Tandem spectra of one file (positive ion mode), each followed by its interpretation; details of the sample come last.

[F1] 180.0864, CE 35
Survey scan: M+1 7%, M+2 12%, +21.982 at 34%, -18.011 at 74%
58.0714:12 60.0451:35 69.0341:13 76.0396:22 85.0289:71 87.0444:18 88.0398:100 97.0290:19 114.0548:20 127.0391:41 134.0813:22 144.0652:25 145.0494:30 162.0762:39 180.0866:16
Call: Ion C6H14NO5+, likely [M+H]+ of C6H13NO5; structure open. (p = 0.99). It comes off at 6.5 min.
Structure candidates for C6H13NO5 [M+H]+, most likely first: 2-(2,3,4-trihydroxybutylamino)acetic acid, O=C(O)CNCC(O)C(O)CO, p=42%; Tricine, O=C(O)CNC(CO)(CO)CO, p=22%; 2-amino-3-(2,3-dihydroxypropoxy)propanoic acid, NC(COCC(O)CO)C(=O)O, p=5%; not listed, p=31%
Peak formulas, by exact mass: 180.0866: precursor; 162.0762: C6H12NO4+ loss of H2O; 145.0494: C6H9O4+ loss of H2O + NH3; 144.0652: C6H10NO3+ loss of 2 H2O; 134.0813: C5H12NO3+ loss of CH2O2; 127.0391: C6H7O3+ loss of 2 H2O + NH3; 114.0548: C5H8NO2+ loss of CH6O3; 97.0290: C5H5O2+ loss of CH9NO3; 88.0398: C3H6NO2+ loss of C3H8O3; 87.0444: C4H7O2+ loss of C2H7NO3; 85.0289: C4H5O2+ loss of C2H9NO3; 76.0396: C2H6NO2+ loss of C4H8O3; 69.0341: C4H5O+ loss of C2H9NO4; 60.0451: C2H6NO+ loss of C4H8O4

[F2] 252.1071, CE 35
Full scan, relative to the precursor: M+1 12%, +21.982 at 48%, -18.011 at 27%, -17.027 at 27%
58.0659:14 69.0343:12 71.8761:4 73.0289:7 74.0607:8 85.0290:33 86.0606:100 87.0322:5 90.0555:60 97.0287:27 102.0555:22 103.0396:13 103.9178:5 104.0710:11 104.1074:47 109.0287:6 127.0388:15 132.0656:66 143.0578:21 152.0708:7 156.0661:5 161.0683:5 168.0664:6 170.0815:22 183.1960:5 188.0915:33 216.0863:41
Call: Ion C9H18NO7+, likely [M+H]+ of C9H17NO7; structure open. (p = 0.98). It comes off at 6.5 min.
Structure candidates for C9H17NO7 [M+H]+, most likely first: CC(NC(C=O)C(O)C(O)C(O)CO)C(=O)O, p=10%; N-(1-deoxy-fructopyranos-1-yl)-alanine betaine, CC(NCC1(O)OCC(O)C(O)C1O)C(=O)O, p=6%; N-(1-Deoxy-1-fructosyl)alanine, CC(NCC1(O)OC(CO)C(O)C1O)C(=O)O, p=5%; not listed, p=79%
Peak formulas, by exact mass: 216.0863: C9H14NO5+ loss of 2 H2O; 188.0915: C8H14NO4+ loss of CH2O2 + H2O; 170.0815: C8H12NO3+ loss of CH6O4; 168.0664: C8H10NO3+ loss of CH8O4; 156.0661: C7H10NO3+ loss of C2H8O4; 152.0708: C8H10NO2+ loss of CH8O5; 132.0656: C5H10NO3+ loss of C4H8O4; 127.0388: C6H7O3+ loss of C3H11NO4; 109.0287: C6H5O2+ loss of C3H13NO5; 104.1074: C5H14NO+ loss of C4H4O6; 104.0710: C4H10NO2+ loss of C5H8O5; 103.0396: C4H7O3+ loss of C5H11NO4; 102.0555: C4H8NO2+ loss of C5H10O5; 97.0287: C5H5O2+ loss of C4H13NO5; 90.0555: C3H8NO2+ loss of C6H10O5; 86.0606: C4H8NO+ loss of C5H10O6; 85.0290: C4H5O2+ loss of C5H13NO5; 74.0607: C3H8NO+ loss of C6H10O6; 73.0289: C3H5O2+ loss of C6H13NO5; 69.0343: C4H5O+ loss of C5H13NO6; 58.0659: C3H8N+ loss of C6H10O7

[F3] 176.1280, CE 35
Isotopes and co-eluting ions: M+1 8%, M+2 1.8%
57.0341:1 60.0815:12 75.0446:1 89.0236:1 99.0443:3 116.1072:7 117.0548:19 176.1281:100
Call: Ion formula C8H18NO3+; adduct and structure open. (p = 1.00). It comes off at 6.6 min.
Structure candidates for C8H18NO3 [M]+, most likely first: (4-carboxy-3-hydroxybutyl)-trimethylazanium, C[N+](C)(C)CCC(O)CC(=O)O, p=30%; not listed, p=70%
Peak formulas, by exact mass: 176.1281: precursor; 117.0548: C5H9O3+ loss of C3H9N; 116.1072: C6H14NO+ loss of C2H4O2; 99.0443: C5H7O2+ loss of C3H11NO; 89.0236: C3H5O3+ loss of C5H13N; 75.0446: C3H7O2+ loss of C5H11NO; 60.0815: C3H10N+ loss of C5H8O3; 57.0341: C3H5O+ loss of C5H13NO2

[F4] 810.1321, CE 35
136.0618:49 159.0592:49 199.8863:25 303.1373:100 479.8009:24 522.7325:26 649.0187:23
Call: Acetyl-CoA, CC(=O)SCCNC(=O)CCNC(=O)C(O)C(C)(C)COP(=O)(O)OP(=O)(O)OCC1OC(n2cnc3c(N)ncnc32)C(O)C1OP(=O)(O)O or a close isomer (C23H38N7O17P3S, [M+H]+). (p = 0.95). It comes off at 6.8 min.
Structure candidates for C23H38N7O17P3S [M+H]+, most likely first: Acetyl-CoA, CC(=O)SCCNC(=O)CCNC(=O)C(O)C(C)(C)COP(=O)(O)OP(=O)(O)OCC1OC(n2cnc3c(N)ncnc32)C(O)C1OP(=O)(O)O, p=45%; CC(=O)SCCNC(=O)CCNC(=O)C(O)C(C)(C)COP(=O)(O)OP(=O)(O)OCC1OC(n2cnc3c(N)ncnc32)C(OP(=O)(O)O)C1O, p=4%; CC(C)(COP(=O)(O)OP(=O)(O)OCC1OC(n2cnc3c(N)ncnc32)C(O)C1OP(=O)(O)O)C(O)C(=O)NCCC(=O)NCCSCC=O, p=3%; not listed, p=48%
Peak formulas, by exact mass: 159.0592: C6H11N2OS+; 136.0618: C5H6N5+

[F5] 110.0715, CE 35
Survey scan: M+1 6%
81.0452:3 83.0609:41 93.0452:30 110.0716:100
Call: Ion formula C5H8N3+; adduct and structure open. Possibly formed in the source. (p = 1.00). It comes off at 6.9 min.
Peak formulas, by exact mass: 110.0716: precursor; 93.0452: C5H5N2+ loss of NH3; 83.0609: C4H7N2+ loss of HCN; 81.0452: C4H5N2+ loss of CH3N

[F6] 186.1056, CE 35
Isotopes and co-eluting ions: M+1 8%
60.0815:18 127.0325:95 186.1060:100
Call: Ion formula C8H16N3S+; adduct and structure open. (p = 1.00). It comes off at 7.2 min.
Structure candidates for C8H16N3S [M]+, most likely first: C[N+](C)(C)CCc1c[nH]c(=S)[nH]1, p=26%; not listed, p=74%
Peak formulas, by exact mass: 186.1060: precursor; 127.0325: C5H7N2S+ loss of C3H9N; 60.0815: C3H10N+ loss of C5H6N2S

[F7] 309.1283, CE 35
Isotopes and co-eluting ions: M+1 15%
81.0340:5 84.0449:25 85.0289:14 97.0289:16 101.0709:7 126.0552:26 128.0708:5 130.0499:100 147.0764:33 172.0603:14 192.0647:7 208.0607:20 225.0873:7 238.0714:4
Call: Ion C11H21N2O8+, likely [M+H]+ of C11H20N2O8; structure open. (p = 0.98). It comes off at 7.3 min.
Structure candidates for C11H20N2O8 [M+H]+, most likely first: NC(=O)CCC(NCC1(O)OCC(O)C(O)C1O)C(=O)O, p=12%; NC(=O)CCC(NCC(=O)C(O)C(O)C(O)CO)C(=O)O, p=10%; NC(=O)CCC(NC(C=O)C(O)C(O)C(O)CO)C(=O)O (in silico), p=9%; NC(=O)CCC(NC1OC(CO)C(O)C(O)C1O)C(=O)O, p=5%; not listed, p=64%
Peak formulas, by exact mass: 238.0714: C11H12NO5+ loss of H9NO3; 225.0873: C10H13N2O4+ loss of CH8O4; 208.0607: C10H10NO4+ loss of CH11NO4; 192.0647: C10H10NO3+ loss of CH11NO5; 172.0603: C7H10NO4+ loss of C4H11NO4; 147.0764: C5H11N2O3+ loss of C6H10O5; 130.0499: C5H8NO3+ loss of C6H13NO5; 128.0708: C6H10NO2+ loss of C5H11NO6; 126.0552: C6H8NO2+ loss of C5H13NO6; 101.0709: C4H9N2O+; 97.0289: C5H5O2+; 85.0289: C4H5O2+; 84.0449: C4H6NO+; 81.0340: C5H5O+

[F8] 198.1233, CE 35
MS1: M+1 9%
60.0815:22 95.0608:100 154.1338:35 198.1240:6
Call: Ion formula C9H16N3O2+; adduct and structure open. (p = 1.00). It comes off at 7.3 min.
Peak formulas, by exact mass: 198.1240: precursor; 154.1338: C8H16N3+ loss of CO2; 95.0608: C5H7N2+ loss of C4H9NO2; 60.0815: C3H10N+ loss of C6H6N2O2

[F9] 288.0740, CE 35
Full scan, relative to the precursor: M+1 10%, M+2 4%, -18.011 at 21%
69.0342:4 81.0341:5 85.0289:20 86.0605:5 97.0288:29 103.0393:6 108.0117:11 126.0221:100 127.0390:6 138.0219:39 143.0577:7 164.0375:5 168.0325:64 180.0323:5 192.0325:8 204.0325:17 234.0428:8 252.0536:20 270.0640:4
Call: Ion C8H18NO8S+, likely [M+H]+ of C8H17NO8S; structure open. (p = 0.98). It comes off at 7.6 min.
Structure candidates for C8H17NO8S [M+H]+, most likely first: O=C(CNCCS(=O)(=O)O)C(O)C(O)C(O)CO, p=24%; O=CC(NCCS(=O)(=O)O)C(O)C(O)C(O)CO (in silico), p=12%; not listed, p=64%
Peak formulas, by exact mass: 270.0640: C8H16NO7S+ loss of H2O; 252.0536: C8H14NO6S+ loss of 2 H2O; 234.0428: C8H12NO5S+ loss of 3 H2O; 204.0325: C7H10NO4S+ loss of CH8O4; 192.0325: C6H10NO4S+ loss of C2H8O4; 180.0323: C5H10NO4S+ loss of C3H8O4; 168.0325: C4H10NO4S+ loss of C4H8O4; 164.0375: C5H10NO3S+ loss of C3H8O5; 138.0219: C3H8NO3S+ loss of C5H10O5; 127.0390: C6H7O3+ loss of C2H11NO5S; 126.0221: C2H8NO3S+ loss of C6H10O5; 108.0117: C2H6NO2S+ loss of C6H12O6; 103.0393: C4H7O3+ loss of C4H11NO5S; 97.0288: C5H5O2+ loss of C3H13NO6S; 86.0605: C4H8NO+; 85.0289: C4H5O2+; 81.0341: C5H5O+; 69.0342: C4H5O+

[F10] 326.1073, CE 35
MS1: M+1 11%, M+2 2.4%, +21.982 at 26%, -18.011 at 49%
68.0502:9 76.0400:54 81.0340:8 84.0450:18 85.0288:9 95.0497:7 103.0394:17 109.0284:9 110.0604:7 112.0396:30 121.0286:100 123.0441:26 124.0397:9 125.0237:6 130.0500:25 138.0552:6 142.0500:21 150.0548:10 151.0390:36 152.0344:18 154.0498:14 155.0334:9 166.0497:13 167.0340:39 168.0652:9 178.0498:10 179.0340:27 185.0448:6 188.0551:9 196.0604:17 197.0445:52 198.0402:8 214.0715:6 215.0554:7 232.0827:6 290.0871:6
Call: Putatively N-Glycolylneuraminic acid (C11H19NO10, [M+H]+): O=C(CO)NC1C(O)CC(O)(C(=O)O)OC1C(O)C(O)CO. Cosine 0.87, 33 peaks. It comes off at 7.6 min.
Peak formulas, by exact mass: 214.0715: C9H12NO5+ loss of C2H8O5; 198.0402: C8H8NO5+ loss of C3H12O5; 197.0445: C9H9O5+ loss of C2H11NO5; 196.0604: C9H10NO4+ loss of C2H10O6; 188.0551: C7H10NO5+ loss of C4H10O5; 179.0340: C9H7O4+ loss of C2H13NO6; 178.0498: C9H8NO3+ loss of C2H12O7; 168.0652: C8H10NO3+ loss of C3H10O7; 167.0340: C8H7O4+ loss of C3H13NO6; 166.0497: C8H8NO3+ loss of C3H12O7; 155.0334: C7H7O4+ loss of C4H13NO6; 154.0498: C7H8NO3+ loss of C4H12O7; 152.0344: C7H6NO3+ loss of C4H14O7; 151.0390: C8H7O3+ loss of C3H13NO7; 150.0548: C8H8NO2+ loss of C3H12O8; 142.0500: C6H8NO3+ loss of C5H12O7; 138.0552: C7H8NO2+ loss of C4H12O8; 130.0500: C5H8NO3+ loss of C6H12O7; 125.0237: C6H5O3+; 124.0397: C6H6NO2+; 123.0441: C7H7O2+; 121.0286: C7H5O2+; 112.0396: C5H6NO2+; 110.0604: C6H8NO+; 109.0284: C6H5O2+; 103.0394: C4H7O3+; 95.0497: C6H7O+; 84.0450: C4H6NO+; 76.0400: C2H6NO2+

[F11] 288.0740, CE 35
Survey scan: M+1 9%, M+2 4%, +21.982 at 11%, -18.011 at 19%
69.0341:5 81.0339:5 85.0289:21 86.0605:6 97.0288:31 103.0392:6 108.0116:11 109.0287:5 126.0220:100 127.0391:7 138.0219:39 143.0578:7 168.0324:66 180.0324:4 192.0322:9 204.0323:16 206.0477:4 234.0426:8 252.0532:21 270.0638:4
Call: Ion C8H18NO8S+, likely [M+H]+ of C8H17NO8S; structure open. (p = 0.98). It comes off at 7.9 min.
Structure candidates for C8H17NO8S [M+H]+, most likely first: O=C(CNCCS(=O)(=O)O)C(O)C(O)C(O)CO, p=24%; O=CC(NCCS(=O)(=O)O)C(O)C(O)C(O)CO (in silico), p=12%; not listed, p=64%
Peak formulas, by exact mass: 270.0638: C8H16NO7S+ loss of H2O; 252.0532: C8H14NO6S+ loss of 2 H2O; 234.0426: C8H12NO5S+ loss of 3 H2O; 206.0477: C7H12NO4S+ loss of CH6O4; 204.0323: C7H10NO4S+ loss of CH8O4; 192.0322: C6H10NO4S+ loss of C2H8O4; 180.0324: C5H10NO4S+ loss of C3H8O4; 168.0324: C4H10NO4S+ loss of C4H8O4; 138.0219: C3H8NO3S+ loss of C5H10O5; 127.0391: C6H7O3+ loss of C2H11NO5S; 126.0220: C2H8NO3S+ loss of C6H10O5; 109.0287: C6H5O2+ loss of C2H13NO6S; 108.0116: C2H6NO2S+ loss of C6H12O6; 103.0392: C4H7O3+ loss of C4H11NO5S; 97.0288: C5H5O2+ loss of C3H13NO6S; 86.0605: C4H8NO+; 85.0289: C4H5O2+; 81.0339: C5H5O+; 69.0341: C4H5O+

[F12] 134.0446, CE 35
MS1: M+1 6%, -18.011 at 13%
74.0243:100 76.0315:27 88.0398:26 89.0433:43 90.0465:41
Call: C4H7NO4, seen as [M+H]+; assigned to Aspartic acid, NC(CC(=O)O)C(=O)O. (p = 0.93). It comes off at 8.0 min.
Structure candidates for C4H7NO4 [M+H]+, most likely first: Aspartic acid, NC(CC(=O)O)C(=O)O, p=93%; not listed, p=7%
Peak formulas, by exact mass: 88.0398: C3H6NO2+ loss of CH2O2; 74.0243: C2H4NO2+ loss of C2H4O2

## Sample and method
Species: Mus musculus
Acquired on: Thermo Q Exactive Orbitrap
Method: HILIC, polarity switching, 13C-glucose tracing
Material: placenta
Genotype: wild type
Run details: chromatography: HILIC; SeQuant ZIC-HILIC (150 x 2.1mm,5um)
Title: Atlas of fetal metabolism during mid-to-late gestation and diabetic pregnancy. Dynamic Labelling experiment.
